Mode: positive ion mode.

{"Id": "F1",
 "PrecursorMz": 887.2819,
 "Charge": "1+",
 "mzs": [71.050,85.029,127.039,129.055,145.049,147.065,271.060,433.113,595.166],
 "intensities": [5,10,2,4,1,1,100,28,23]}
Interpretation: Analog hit: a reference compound | CC1OC(OCC2OC(Oc3c(-c4ccc(O)cc4)oc4cc(OC5OC(CO)C(O)C(O)C5OC5OC(C)C(O)C(O)C5O)cc(O)c4c3=O)C(O)C(O)C2O)C(O)C(O)C1O | [M+H]+ | delta -15.9949 | -O. 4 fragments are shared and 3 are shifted. So [M+H]+ of C39H50O23. Likely change: one oxygen fewer (a deoxy form). Treat the relationship as a lead only. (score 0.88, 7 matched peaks). tR 3.6 min.
Peak assignments: 595.166 C27H31O15+ | 433.113 C21H21O10+ | 271.060 C15H11O5+ | 147.065 C6H11O4+ | 129.055 C6H9O3+ | 85.029 C4H5O2+ | 71.050 C4H7O+

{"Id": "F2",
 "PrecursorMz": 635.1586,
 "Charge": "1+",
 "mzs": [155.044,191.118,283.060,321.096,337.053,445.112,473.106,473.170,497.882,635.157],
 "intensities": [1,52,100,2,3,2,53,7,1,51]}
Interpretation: Likely formula C27H32O16 ([M+Na]+, ion C27H32NaO16+). tR 3.7 min.
Peak assignments: 635.157 C27H32NaO16+ (precursor) | 473.106 C21H22NaO11+ | 283.060 C16H11O5+

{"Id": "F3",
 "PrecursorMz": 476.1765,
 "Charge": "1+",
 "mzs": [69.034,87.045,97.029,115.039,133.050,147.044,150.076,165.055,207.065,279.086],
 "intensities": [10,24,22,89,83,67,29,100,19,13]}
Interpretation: Ion formula C20H30NO12+; adduct and structure open. tR 3.7 min.
Peak assignments: 279.086 C14H15O6+ | 207.065 C11H11O4+ | 165.055 C9H9O3+ | 150.076 C5H12NO4+ | 147.044 C9H7O2+ | 133.050 C5H9O4+ | 115.039 C5H7O3+ | 97.029 C5H5O2+ | 87.045 C4H7O2+ | 69.034 C4H5O+

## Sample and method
Sample origin: Baptisia tinctoria
MS platform: Orbitrap Fusion
Setting: botanical garden, adult live plants
Material: stem
Title: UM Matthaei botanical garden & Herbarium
